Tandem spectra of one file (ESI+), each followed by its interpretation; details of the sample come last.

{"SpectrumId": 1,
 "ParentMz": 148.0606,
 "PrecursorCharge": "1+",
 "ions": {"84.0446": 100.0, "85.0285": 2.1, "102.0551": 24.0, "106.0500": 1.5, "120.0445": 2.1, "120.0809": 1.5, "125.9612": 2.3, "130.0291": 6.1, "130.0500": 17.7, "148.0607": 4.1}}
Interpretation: [M+H]+ of C5H9NO4: glutamic acid, NC(CCC(=O)O)C(=O)O. Class: Carboxylic acids and derivatives. Estimated probability 0.93. Observed at 131 s.
Possible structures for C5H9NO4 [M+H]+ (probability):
- 93% glutamic acid, NC(CCC(=O)O)C(=O)O
- 7% other
Peak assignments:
- 84.0446 C4H6NO+
- 102.0551 C4H8NO2+
- 130.0500 C5H8NO3+
- 148.0607 C5H10NO4+ (precursor)

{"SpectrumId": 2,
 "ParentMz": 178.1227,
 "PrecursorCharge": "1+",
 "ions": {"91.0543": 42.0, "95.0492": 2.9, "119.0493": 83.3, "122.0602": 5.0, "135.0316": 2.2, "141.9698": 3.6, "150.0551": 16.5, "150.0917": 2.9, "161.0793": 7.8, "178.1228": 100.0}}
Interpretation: Ion formula C11H16NO+; adduct and structure open. Estimated probability 1.00. Observed at 136 s.
Peak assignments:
- 91.0543 C7H7+
- 119.0493 C8H7O+
- 122.0602 C7H8NO+
- 178.1228 C11H16NO+ (precursor)

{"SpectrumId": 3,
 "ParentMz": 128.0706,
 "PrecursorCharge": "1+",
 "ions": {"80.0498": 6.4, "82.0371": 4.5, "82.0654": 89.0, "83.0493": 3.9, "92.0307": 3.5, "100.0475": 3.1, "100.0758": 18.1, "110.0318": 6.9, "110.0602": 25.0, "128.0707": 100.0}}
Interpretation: Ion formula C6H10NO2+; adduct and structure open. Estimated probability 1.00. Observed at 140 s.
Peak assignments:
- 80.0498 C5H6N+
- 82.0654 C5H8N+
- 83.0493 C5H7O+
- 100.0758 C5H10NO+
- 110.0602 C6H8NO+
- 128.0707 C6H10NO2+ (precursor)

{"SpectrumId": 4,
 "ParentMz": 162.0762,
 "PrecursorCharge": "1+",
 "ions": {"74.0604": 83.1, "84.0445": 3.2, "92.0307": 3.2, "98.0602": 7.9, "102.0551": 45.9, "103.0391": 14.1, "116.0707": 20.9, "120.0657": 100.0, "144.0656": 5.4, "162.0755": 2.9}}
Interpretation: Likely formula C6H11NO4 ([M+H]+, ion C6H12NO4+). Estimated probability 0.96. Observed at 140 s.
Peak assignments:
- 74.0604 C3H8NO+
- 98.0602 C5H8NO+
- 102.0551 C4H8NO2+
- 103.0391 C4H7O3+
- 116.0707 C5H10NO2+
- 120.0657 C4H10NO3+
- 144.0656 C6H10NO3+
- 162.0755 C6H12NO4+ (precursor)

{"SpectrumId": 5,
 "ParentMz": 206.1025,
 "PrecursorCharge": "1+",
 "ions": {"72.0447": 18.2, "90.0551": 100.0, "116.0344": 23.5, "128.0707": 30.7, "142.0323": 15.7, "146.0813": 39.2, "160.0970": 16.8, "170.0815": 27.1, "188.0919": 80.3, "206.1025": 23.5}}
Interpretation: Likely formula C8H15NO5 ([M+H]+, ion C8H16NO5+). Estimated probability 0.98. Observed at 146 s.
Possible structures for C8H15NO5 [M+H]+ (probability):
- 36% 3-[(2,3-dihydroxy-3-methylbutanoyl)amino]propanoic acid, CC(C)(O)C(O)C(=O)NCCC(=O)O
- 64% other
Peak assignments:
- 72.0447 C3H6NO+
- 90.0551 C3H8NO2+
- 116.0344 C4H6NO3+
- 128.0707 C6H10NO2+
- 146.0813 C6H12NO3+
- 160.0970 C7H14NO3+
- 170.0815 C8H12NO3+
- 188.0919 C8H14NO4+
- 206.1025 C8H16NO5+ (precursor)

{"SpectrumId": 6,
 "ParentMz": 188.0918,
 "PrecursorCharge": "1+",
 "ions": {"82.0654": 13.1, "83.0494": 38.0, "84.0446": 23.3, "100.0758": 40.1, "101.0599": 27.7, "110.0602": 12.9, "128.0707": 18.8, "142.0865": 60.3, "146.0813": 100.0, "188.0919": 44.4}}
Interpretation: Ion formula C8H14NO4+; adduct and structure open. Estimated probability 0.99. Observed at 148 s.
Peak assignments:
- 82.0654 C5H8N+
- 83.0494 C5H7O+
- 84.0446 C4H6NO+
- 100.0758 C5H10NO+
- 101.0599 C5H9O2+
- 110.0602 C6H8NO+
- 128.0707 C6H10NO2+
- 142.0865 C7H12NO2+
- 146.0813 C6H12NO3+
- 188.0919 C8H14NO4+ (precursor)

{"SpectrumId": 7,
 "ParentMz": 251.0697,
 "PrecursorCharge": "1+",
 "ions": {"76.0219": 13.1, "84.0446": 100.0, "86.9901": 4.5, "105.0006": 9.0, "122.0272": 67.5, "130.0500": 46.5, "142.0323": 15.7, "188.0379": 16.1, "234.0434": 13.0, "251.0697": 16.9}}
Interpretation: [M+H]+ of gamma-Glutamylcysteine (C8H14N2O5S); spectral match. NC(CCC(=O)NC(CS)C(=O)O)C(=O)O. Class: Carboxylic acids and derivatives. Observed at 151 s.
Peak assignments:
- 76.0219 C2H6NS+
- 84.0446 C4H6NO+
- 86.9901 C3H3OS+
- 105.0006 C3H5O2S+
- 122.0272 C3H8NO2S+
- 130.0500 C5H8NO3+ (*C(=O)CCC(N)C(=O)O)
- 142.0323 C6H8NOS+
- 188.0379 C7H10NO3S+
- 234.0434 C8H12NO5S+
- 251.0697 C8H15N2O5S+ (precursor)

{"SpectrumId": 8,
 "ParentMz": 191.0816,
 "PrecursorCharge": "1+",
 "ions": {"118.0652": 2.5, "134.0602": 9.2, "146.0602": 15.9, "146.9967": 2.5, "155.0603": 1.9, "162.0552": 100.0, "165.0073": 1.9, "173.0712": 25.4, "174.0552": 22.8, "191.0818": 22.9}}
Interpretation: Ion formula C10H11N2O2+; adduct and structure open. Estimated probability 1.00. Observed at 152 s.
Peak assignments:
- 134.0602 C8H8NO+
- 146.0602 C9H8NO+
- 162.0552 C9H8NO2+
- 173.0712 C10H9N2O+
- 174.0552 C10H8NO2+
- 191.0818 C10H11N2O2+ (precursor)

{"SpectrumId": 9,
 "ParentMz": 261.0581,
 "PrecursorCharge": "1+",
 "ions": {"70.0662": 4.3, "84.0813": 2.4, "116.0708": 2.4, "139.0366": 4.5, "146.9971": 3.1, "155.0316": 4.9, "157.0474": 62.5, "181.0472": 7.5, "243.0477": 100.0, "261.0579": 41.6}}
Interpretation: Likely formula C8H14O8 ([M+Na]+, ion C8H14NaO8+). Estimated probability 0.99. Observed at 153 s.
Possible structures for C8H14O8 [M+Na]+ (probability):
- 29% 3-Deoxy-manno-oct-2-ulosonic acid, O=C(O)C1(O)CC(O)C(O)C(C(O)CO)O1
- 4% O=C(O)C1(O)CC(O)C(C(O)C(O)CO)O1
- 3% CC(O)C(O)C(O)C(O)C(O)C(=O)C(=O)O (in silico)
- 64% other
Peak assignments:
- 139.0366 C5H8NaO3+
- 155.0316 C5H8NaO4+
- 157.0474 C5H10NaO4+
- 181.0472 C7H10NaO4+
- 243.0477 C8H12NaO7+
- 261.0579 C8H14NaO8+ (precursor)

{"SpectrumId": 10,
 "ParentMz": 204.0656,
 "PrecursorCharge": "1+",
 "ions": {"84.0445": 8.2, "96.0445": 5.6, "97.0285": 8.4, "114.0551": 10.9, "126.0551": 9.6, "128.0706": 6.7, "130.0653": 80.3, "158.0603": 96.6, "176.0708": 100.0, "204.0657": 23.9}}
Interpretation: Ion formula C11H10NO3+; adduct and structure open. Class: Quinolines and derivatives. Estimated probability 1.00. Observed at 154 s.
Peak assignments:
- 84.0445 C4H6NO+
- 96.0445 C5H6NO+
- 97.0285 C5H5O2+
- 130.0653 C9H8N+
- 158.0603 C10H8NO+
- 176.0708 C10H10NO2+
- 204.0657 C11H10NO3+ (precursor)

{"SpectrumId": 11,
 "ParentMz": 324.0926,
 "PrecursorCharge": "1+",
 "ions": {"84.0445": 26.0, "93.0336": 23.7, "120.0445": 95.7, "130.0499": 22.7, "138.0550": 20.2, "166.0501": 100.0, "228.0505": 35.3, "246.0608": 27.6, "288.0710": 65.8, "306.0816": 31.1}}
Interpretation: Ion formula C11H18NO10+; adduct and structure open. Estimated probability 0.98. Observed at 156 s.
Peak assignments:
- 84.0445 C4H6NO+
- 93.0336 C6H5O+
- 120.0445 C7H6NO+
- 130.0499 C5H8NO3+
- 138.0550 C7H8NO2+
- 166.0501 C8H8NO3+
- 228.0505 C9H10NO6+
- 246.0608 C9H12NO7+
- 288.0710 C11H14NO8+
- 306.0816 C11H16NO9+

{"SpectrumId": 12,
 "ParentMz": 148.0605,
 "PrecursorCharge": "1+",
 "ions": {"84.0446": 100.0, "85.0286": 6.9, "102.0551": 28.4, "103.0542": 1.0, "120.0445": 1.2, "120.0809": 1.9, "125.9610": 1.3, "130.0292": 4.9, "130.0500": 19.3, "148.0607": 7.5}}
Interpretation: Ion formula C5H10NO4+; adduct and structure open. Class: Carboxylic acids and derivatives. Estimated probability 1.00. Observed at 159 s.
Peak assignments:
- 84.0446 C4H6NO+
- 85.0286 C4H5O2+
- 102.0551 C4H8NO2+
- 130.0500 C5H8NO3+
- 148.0607 C5H10NO4+ (precursor)

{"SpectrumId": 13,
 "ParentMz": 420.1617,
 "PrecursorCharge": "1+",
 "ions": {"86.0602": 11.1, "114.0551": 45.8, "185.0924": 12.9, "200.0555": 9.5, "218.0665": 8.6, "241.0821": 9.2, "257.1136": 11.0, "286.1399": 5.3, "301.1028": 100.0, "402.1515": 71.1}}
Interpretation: Likely formula C16H25N3O10 ([M+H]+, ion C16H26N3O10+). Class: Carboxylic acids and derivatives. Estimated probability 0.95. Observed at 164 s.
Peak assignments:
- 86.0602 C4H8NO+
- 114.0551 C5H8NO2+
- 185.0924 C8H13N2O3+
- 200.0555 C8H10NO5+
- 218.0665 C8H12NO6+
- 241.0821 C10H13N2O5+
- 257.1136 C11H17N2O5+
- 286.1399 C12H20N3O5+
- 301.1028 C12H17N2O7+
- 402.1515 C16H24N3O9+

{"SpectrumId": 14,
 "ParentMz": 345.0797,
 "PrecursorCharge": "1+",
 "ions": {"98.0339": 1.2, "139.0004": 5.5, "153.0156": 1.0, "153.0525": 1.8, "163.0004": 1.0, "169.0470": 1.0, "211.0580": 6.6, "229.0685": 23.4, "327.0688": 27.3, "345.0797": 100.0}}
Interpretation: Ion formula C12H18NaO10+; adduct and structure open. Estimated probability 0.99. Observed at 165 s.
Peak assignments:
- 139.0004 C4H4NaO4+
- 153.0525 C6H10NaO3+
- 211.0580 C8H12NaO5+
- 229.0685 C8H14NaO6+
- 327.0688 C12H16NaO9+
- 345.0797 C12H18NaO10+ (precursor)

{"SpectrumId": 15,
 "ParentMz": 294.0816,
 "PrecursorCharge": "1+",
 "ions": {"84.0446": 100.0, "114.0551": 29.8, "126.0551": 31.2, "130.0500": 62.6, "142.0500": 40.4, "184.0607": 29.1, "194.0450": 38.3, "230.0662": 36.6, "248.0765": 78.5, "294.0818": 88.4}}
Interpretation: C10H16NO9+ fits the precursor and fragments; [M+H]+ of C10H15NO9. Structure not assigned. Observed at 166 s.
Peak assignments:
- 84.0446 C4H6NO+
- 114.0551 C5H8NO2+
- 126.0551 C6H8NO2+
- 130.0500 C5H8NO3+
- 142.0500 C6H8NO3+
- 184.0607 C8H10NO4+
- 194.0450 C9H8NO4+
- 230.0662 C9H12NO6+
- 248.0765 C9H14NO7+
- 294.0818 C10H16NO9+ (precursor)

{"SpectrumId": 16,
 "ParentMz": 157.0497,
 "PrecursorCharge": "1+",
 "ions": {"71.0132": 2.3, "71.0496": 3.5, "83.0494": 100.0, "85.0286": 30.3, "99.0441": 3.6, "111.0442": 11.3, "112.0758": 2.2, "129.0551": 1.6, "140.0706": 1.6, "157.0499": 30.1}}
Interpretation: Ion formula C7H9O4+; adduct and structure open. Estimated probability 1.00. Observed at 167 s.
Peak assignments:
- 83.0494 C5H7O+
- 85.0286 C4H5O2+
- 111.0442 C6H7O2+
- 157.0499 C7H9O4+ (precursor)

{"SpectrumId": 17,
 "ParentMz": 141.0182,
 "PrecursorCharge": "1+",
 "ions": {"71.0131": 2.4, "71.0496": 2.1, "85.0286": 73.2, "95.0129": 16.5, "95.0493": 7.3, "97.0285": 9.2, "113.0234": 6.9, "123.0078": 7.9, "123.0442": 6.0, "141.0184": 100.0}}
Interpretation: Ion formula C6H5O4+; adduct and structure open. Estimated probability 1.00. Observed at 168 s.
Possible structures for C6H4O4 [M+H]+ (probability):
- 18% 3,5-dihydroxycyclohexa-3,5-diene-1,2-dione, O=C1C=C(O)C=C(O)C1=O
- 4% Plantarone, O=c1cc2oc(c1)OOC2
- 78% other
Peak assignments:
- 85.0286 C4H5O2+
- 95.0129 C5H3O2+
- 97.0285 C5H5O2+
- 113.0234 C5H5O3+
- 141.0184 C6H5O4+ (precursor)

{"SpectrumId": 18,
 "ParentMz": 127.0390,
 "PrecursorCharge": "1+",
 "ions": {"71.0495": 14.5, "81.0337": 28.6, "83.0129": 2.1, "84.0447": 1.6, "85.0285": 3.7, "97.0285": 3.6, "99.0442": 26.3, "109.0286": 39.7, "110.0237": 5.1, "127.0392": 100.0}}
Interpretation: Ion formula C6H7O3+; adduct and structure open. Estimated probability 1.00. Observed at 168 s.
Peak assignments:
- 71.0495 C4H7O+
- 81.0337 C5H5O+
- 83.0129 C4H3O2+
- 85.0285 C4H5O2+
- 97.0285 C5H5O2+
- 99.0442 C5H7O2+
- 109.0286 C6H5O2+
- 127.0392 C6H7O3+ (precursor)

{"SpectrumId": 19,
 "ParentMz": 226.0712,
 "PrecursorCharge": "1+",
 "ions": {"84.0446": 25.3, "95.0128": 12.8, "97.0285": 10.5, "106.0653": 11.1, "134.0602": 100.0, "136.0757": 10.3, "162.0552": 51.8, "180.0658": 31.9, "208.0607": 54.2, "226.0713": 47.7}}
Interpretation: Ion formula C10H12NO5+; adduct and structure open. Class: Carboxylic acids and derivatives. Estimated probability 1.00. Observed at 168 s.
Peak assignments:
- 84.0446 C4H6NO+
- 95.0128 C5H3O2+
- 97.0285 C5H5O2+
- 106.0653 C7H8N+
- 134.0602 C8H8NO+
- 136.0757 C8H10NO+
- 162.0552 C9H8NO2+
- 180.0658 C9H10NO3+
- 208.0607 C10H10NO4+
- 226.0713 C10H12NO5+ (precursor)

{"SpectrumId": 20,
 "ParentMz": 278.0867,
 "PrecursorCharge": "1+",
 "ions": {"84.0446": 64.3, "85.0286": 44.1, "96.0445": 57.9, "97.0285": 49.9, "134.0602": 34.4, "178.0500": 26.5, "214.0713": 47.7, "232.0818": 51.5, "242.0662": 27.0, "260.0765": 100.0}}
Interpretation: Ion formula probably C10H16NO8+. Estimated probability 0.54. Observed at 169 s.
Peak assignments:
- 84.0446 C4H6NO+
- 85.0286 C4H5O2+
- 96.0445 C5H6NO+
- 97.0285 C5H5O2+
- 134.0602 C8H8NO+
- 178.0500 C9H8NO3+
- 214.0713 C9H12NO5+
- 232.0818 C9H14NO6+
- 242.0662 C10H12NO6+
- 260.0765 C10H14NO7+

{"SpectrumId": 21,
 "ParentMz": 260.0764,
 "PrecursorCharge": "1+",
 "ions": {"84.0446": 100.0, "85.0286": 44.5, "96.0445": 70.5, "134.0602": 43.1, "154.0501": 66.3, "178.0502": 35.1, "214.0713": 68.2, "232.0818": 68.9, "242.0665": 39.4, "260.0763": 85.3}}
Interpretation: Ion formula probably C10H14NO7+. Another ion of the same compound would help confirm this. Estimated probability 0.63. Possibly an in-source product of scan 20. Observed at 169 s.
Peak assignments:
- 84.0446 C4H6NO+
- 85.0286 C4H5O2+
- 96.0445 C5H6NO+
- 134.0602 C8H8NO+
- 154.0501 C7H8NO3+
- 178.0502 C9H8NO3+
- 214.0713 C9H12NO5+
- 232.0818 C9H14NO6+
- 242.0665 C10H12NO6+
- 260.0763 C10H14NO7+ (precursor)

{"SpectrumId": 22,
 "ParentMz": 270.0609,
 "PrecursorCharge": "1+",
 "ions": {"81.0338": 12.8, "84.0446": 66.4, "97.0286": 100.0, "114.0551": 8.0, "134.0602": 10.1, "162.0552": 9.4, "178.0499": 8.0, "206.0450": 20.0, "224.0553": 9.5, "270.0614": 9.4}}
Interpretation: Ion formula C11H12NO7+; adduct and structure open. Class: Carboxylic acids and derivatives. Estimated probability 1.00. Observed at 169 s.
Peak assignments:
- 81.0338 C5H5O+
- 84.0446 C4H6NO+
- 97.0286 C5H5O2+
- 114.0551 C5H8NO2+
- 134.0602 C8H8NO+
- 162.0552 C9H8NO2+
- 178.0499 C9H8NO3+
- 206.0450 C10H8NO4+
- 224.0553 C10H10NO5+
- 270.0614 C11H12NO7+ (precursor)

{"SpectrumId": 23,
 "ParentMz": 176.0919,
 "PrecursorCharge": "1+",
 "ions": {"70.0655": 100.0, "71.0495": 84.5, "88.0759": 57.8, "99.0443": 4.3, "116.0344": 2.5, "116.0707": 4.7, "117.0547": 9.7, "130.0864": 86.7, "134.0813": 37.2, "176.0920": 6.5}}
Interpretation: Likely formula C7H13NO4 ([M+H]+, ion C7H14NO4+). Estimated probability 0.99. Observed at 174 s.
Possible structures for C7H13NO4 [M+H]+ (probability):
- 11% 5-acetamido-2-hydroxypentanoic acid, CC(=O)NCCCC(O)C(=O)O
- 7% 2-acetamido-5-hydroxypentanoic acid, CC(=O)NC(CCCO)C(=O)O (in silico)
- 82% other
Peak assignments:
- 70.0655 C4H8N+
- 71.0495 C4H7O+
- 88.0759 C4H10NO+
- 99.0443 C5H7O2+
- 116.0707 C5H10NO2+
- 117.0547 C5H9O3+
- 130.0864 C6H12NO2+
- 134.0813 C5H12NO3+
- 176.0920 C7H14NO4+ (precursor)

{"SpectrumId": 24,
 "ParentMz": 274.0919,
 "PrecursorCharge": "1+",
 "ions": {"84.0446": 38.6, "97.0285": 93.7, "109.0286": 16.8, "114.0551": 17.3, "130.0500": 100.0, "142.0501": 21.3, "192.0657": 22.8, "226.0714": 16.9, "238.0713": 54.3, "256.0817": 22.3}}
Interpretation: Ion formula C11H16NO7+; adduct and structure open. Class: Carboxylic acids and derivatives. Estimated probability 0.99. Observed at 175 s.
Possible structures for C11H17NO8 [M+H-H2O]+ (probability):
- 12% N-Fructosyl pyroglutamate, O=C(O)C1CCC(=O)N1CC1(O)OC(CO)C(O)C1O
- 7% O=C(O)C1CCC(=O)N1CC1(O)OCC(O)C(O)C1O
- 4% O=C(CN1C(=O)CCC1C(=O)O)C(O)C(O)C(O)CO
- 77% other
Peak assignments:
- 84.0446 C4H6NO+
- 97.0285 C5H5O2+
- 109.0286 C6H5O2+
- 114.0551 C5H8NO2+
- 130.0500 C5H8NO3+
- 142.0501 C6H8NO3+
- 192.0657 C10H10NO3+
- 226.0714 C10H12NO5+
- 238.0713 C11H12NO5+
- 256.0817 C11H14NO6+

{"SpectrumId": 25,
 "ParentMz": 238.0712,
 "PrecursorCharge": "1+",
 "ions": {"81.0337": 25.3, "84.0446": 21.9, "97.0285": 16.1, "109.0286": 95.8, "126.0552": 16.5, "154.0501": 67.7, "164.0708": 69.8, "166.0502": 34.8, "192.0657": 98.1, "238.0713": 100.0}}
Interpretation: Ion formula C11H12NO5+; adduct and structure open. Class: Carboxylic acids and derivatives. Estimated probability 1.00. May be an in-source fragment of scan 24. Observed at 178 s.
Peak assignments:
- 81.0337 C5H5O+
- 84.0446 C4H6NO+
- 97.0285 C5H5O2+
- 109.0286 C6H5O2+
- 126.0552 C6H8NO2+
- 154.0501 C7H8NO3+
- 164.0708 C9H10NO2+
- 166.0502 C8H8NO3+
- 192.0657 C10H10NO3+
- 238.0713 C11H12NO5+ (precursor)

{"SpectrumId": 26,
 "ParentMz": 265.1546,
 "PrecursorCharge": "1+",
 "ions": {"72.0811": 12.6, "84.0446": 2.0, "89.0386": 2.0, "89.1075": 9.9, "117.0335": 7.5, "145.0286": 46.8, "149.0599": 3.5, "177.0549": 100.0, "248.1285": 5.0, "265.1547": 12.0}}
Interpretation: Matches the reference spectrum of Feruloylputrescine. Formula C14H20N2O3, ion [M+H]+, structure COc1cc(C=CC(=O)NCCCCN)ccc1O. Class: Cinnamic acids and derivatives. Observed at 178 s.
Peak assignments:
- 72.0811 C4H10N+ (*CCCCN)
- 89.1075 C4H13N2+ (*NCCCCN)
- 117.0335 C8H5O+
- 145.0286 C9H5O2+
- 177.0549 C10H9O3+ feruloyl acylium
- 248.1285 C14H18NO3+
- 265.1547 C14H21N2O3+ (precursor)

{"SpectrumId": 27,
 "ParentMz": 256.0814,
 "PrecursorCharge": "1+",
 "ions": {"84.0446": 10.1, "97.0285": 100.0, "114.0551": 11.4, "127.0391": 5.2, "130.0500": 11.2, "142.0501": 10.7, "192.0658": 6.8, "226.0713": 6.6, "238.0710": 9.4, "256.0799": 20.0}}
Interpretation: Ion formula C11H14NO6+; adduct and structure open. Class: Carboxylic acids and derivatives. Estimated probability 0.99. Observed at 182 s.
Peak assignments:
- 84.0446 C4H6NO+
- 97.0285 C5H5O2+
- 114.0551 C5H8NO2+
- 127.0391 C6H7O3+
- 130.0500 C5H8NO3+
- 142.0501 C6H8NO3+
- 192.0658 C10H10NO3+
- 226.0713 C10H12NO5+
- 238.0710 C11H12NO5+
- 256.0799 C11H14NO6+ (precursor)

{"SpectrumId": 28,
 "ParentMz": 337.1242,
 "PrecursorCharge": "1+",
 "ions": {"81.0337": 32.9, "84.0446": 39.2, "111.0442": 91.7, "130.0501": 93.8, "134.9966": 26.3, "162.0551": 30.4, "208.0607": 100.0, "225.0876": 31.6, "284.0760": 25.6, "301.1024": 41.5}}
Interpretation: Likely formula C12H20N2O9 ([M+H]+, ion C12H21N2O9+). Class: Carboxylic acids and derivatives. Estimated probability 0.95. Observed at 183 s.
Peak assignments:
- 81.0337 C5H5O+
- 84.0446 C4H6NO+
- 111.0442 C6H7O2+
- 130.0501 C5H8NO3+
- 162.0551 C9H8NO2+
- 208.0607 C10H10NO4+
- 225.0876 C10H13N2O4+
- 284.0760 C12H14NO7+
- 301.1024 C12H17N2O7+

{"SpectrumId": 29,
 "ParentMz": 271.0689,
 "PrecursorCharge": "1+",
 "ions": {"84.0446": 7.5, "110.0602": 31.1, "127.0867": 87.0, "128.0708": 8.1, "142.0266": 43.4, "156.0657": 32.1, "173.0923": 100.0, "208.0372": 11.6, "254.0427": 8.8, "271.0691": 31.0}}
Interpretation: Ion formula C7H16N2O7P+; adduct and structure open. Class: Carboxylic acids and derivatives. Estimated probability 1.00. Observed at 190 s.
Peak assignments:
- 84.0446 C4H6NO+
- 110.0602 C6H8NO+
- 127.0867 C6H11N2O+
- 128.0708 C6H10NO2+
- 142.0266 C2H9NO4P+
- 173.0923 C7H13N2O3+
- 208.0372 C6H11NO5P+
- 254.0427 C7H13NO7P+
- 271.0691 C7H16N2O7P+ (precursor)

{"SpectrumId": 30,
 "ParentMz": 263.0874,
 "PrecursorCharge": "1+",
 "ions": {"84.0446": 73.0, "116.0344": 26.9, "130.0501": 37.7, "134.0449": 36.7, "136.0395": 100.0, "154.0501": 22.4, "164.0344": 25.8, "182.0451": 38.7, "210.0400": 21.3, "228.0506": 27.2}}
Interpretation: Likely formula C9H14N2O7 ([M+H]+, ion C9H15N2O7+). Class: Carboxylic acids and derivatives. Estimated probability 0.99. Observed at 192 s.
Possible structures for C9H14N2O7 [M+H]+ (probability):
- 16% NC(=O)CCC(NC(=O)C(O)CC(=O)O)C(=O)O (in silico)
- 7% NC(CCC(=O)O)C(=O)NC(CC(=O)O)C(=O)O
- 77% other
Peak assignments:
- 84.0446 C4H6NO+
- 116.0344 C4H6NO3+
- 130.0501 C5H8NO3+
- 134.0449 C4H8NO4+
- 136.0395 C7H6NO2+
- 154.0501 C7H8NO3+
- 164.0344 C8H6NO3+
- 182.0451 C8H8NO4+
- 210.0400 C9H8NO5+
- 228.0506 C9H10NO6+

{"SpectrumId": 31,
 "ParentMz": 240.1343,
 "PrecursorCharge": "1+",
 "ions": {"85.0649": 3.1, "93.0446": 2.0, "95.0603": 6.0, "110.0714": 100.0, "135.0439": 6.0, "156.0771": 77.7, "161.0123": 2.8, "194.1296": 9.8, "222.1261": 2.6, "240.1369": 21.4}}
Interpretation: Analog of C4:0 N-Acyl Histidine (CCCC(=O)NC(Cc1c[nH]cn1)C(=O)O); mass difference +14.0157, +CH2. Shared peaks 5, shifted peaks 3. So [M+H]+ of C11H17N3O3. Most simply one more CH2 (methylated form or homolog), position undetermined. Observed at 196 s.
Peak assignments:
- 85.0649 C5H9O+
- 93.0446 C5H5N2+
- 95.0603 C5H7N2+
- 110.0714 C5H8N3+
- 156.0771 C6H10N3O2+
- 194.1296 C10H16N3O+
- 240.1369 C11H18N3O3+ (precursor)

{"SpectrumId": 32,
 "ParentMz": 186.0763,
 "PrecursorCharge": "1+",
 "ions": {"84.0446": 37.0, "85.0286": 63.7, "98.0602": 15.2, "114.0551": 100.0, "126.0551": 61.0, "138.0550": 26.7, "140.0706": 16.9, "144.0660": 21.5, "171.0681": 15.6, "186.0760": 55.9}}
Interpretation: Ion formula C8H12NO4+; adduct and structure open. Estimated probability 1.00. Observed at 200 s.
Peak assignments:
- 84.0446 C4H6NO+
- 85.0286 C4H5O2+
- 98.0602 C5H8NO+
- 114.0551 C5H8NO2+
- 126.0551 C6H8NO2+
- 138.0550 C7H8NO2+
- 140.0706 C7H10NO2+
- 144.0660 C6H10NO3+
- 186.0760 C8H12NO4+ (precursor)

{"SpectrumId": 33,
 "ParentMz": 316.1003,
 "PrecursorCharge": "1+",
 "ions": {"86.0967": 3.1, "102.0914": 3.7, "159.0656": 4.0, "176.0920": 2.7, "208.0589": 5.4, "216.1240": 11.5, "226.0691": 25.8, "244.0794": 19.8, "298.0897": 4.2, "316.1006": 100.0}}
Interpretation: [M+Na]+ of C11H19NO8. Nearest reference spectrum N-Acetylmuramic Acid, CC(=O)NC1C(O)OC(CO)C(O)C1OC(C)C(=O)O; the fit is partial, so an isomer is as likely. Class: Organic oxygen compounds > Organooxygen compounds. Observed at 201 s.
Peak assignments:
- 208.0589 C8H11NNaO4+
- 226.0691 C8H13NNaO5+
- 244.0794 C8H15NNaO6+
- 298.0897 C11H17NNaO7+
- 316.1006 C11H19NNaO8+ (precursor)

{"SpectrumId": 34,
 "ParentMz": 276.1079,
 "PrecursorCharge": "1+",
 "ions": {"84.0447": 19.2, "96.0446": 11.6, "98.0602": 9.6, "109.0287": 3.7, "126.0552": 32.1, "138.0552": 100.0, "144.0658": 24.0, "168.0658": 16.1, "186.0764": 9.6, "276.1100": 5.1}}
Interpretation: Ion formula C11H18NO7+; adduct and structure open. Class: Organooxygen compounds. Estimated probability 1.00. Observed at 206 s.
Peak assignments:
- 84.0447 C4H6NO+
- 96.0446 C5H6NO+
- 98.0602 C5H8NO+
- 126.0552 C6H8NO2+
- 138.0552 C7H8NO2+
- 144.0658 C6H10NO3+
- 168.0658 C8H10NO3+
- 186.0764 C8H12NO4+
- 276.1100 C11H18NO7+ (precursor)

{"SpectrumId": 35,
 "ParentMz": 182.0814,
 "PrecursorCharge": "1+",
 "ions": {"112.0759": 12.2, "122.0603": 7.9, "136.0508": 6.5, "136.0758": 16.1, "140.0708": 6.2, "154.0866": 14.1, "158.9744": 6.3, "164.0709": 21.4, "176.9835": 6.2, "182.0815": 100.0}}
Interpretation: Ion formula C9H12NO3+; adduct and structure open. Estimated probability 0.99. Observed at 209 s.
Peak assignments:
- 112.0759 C6H10NO+
- 122.0603 C7H8NO+
- 136.0758 C8H10NO+
- 140.0708 C7H10NO2+
- 154.0866 C8H12NO2+
- 164.0709 C9H10NO2+
- 182.0815 C9H12NO3+ (precursor)

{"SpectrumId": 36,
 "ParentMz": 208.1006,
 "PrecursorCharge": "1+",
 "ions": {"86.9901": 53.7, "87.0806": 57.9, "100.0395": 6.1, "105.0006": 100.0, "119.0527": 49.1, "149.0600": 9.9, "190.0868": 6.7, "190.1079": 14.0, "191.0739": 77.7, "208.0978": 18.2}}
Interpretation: Ion formula C8H18NO3S+; adduct and structure open. Class: Carboxylic acids and derivatives. Estimated probability 0.99. Observed at 222 s.
Peak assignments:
- 86.9901 C3H3OS+
- 87.0806 C5H11O+
- 100.0395 C4H6NO2+
- 105.0006 C3H5O2S+
- 119.0527 C5H11OS+
- 191.0739 C8H15O3S+

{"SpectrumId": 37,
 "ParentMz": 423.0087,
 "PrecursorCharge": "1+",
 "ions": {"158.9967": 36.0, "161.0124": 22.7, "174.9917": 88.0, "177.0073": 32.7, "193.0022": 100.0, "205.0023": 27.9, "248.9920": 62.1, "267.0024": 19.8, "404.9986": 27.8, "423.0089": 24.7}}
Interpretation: Precursor ion composition C10H17O14P2+; no structure assigned. Observed at 224 s.
Peak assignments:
- 158.9967 C2H9O4P2+
- 161.0124 C2H11O4P2+
- 174.9917 C2H9O5P2+
- 177.0073 C2H11O5P2+
- 193.0022 C2H11O6P2+
- 205.0023 C3H11O6P2+
- 248.9920 C4H11O8P2+
- 267.0024 C4H13O9P2+
- 404.9986 C10H15O13P2+
- 423.0089 C10H17O14P2+ (precursor)

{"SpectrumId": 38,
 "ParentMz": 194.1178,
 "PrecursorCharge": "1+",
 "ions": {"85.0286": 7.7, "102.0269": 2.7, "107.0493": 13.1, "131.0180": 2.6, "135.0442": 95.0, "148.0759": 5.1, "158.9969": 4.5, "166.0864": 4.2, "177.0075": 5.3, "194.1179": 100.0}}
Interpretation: Ion formula C11H16NO2+; adduct and structure open. Estimated probability 1.00. Observed at 227 s.
Peak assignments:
- 85.0286 C4H5O2+
- 107.0493 C7H7O+
- 135.0442 C8H7O2+
- 148.0759 C9H10NO+
- 166.0864 C9H12NO2+
- 194.1179 C11H16NO2+ (precursor)

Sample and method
Sample origin: Solanum lycopersicum
MS platform: Q Exactive
Extract: methanol-water (1:1)
Material: Placenta
Method: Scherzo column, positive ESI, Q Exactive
Dataset: Tomato Endophyte Positive Mode
Tags: Tomato, Endophyte
Repository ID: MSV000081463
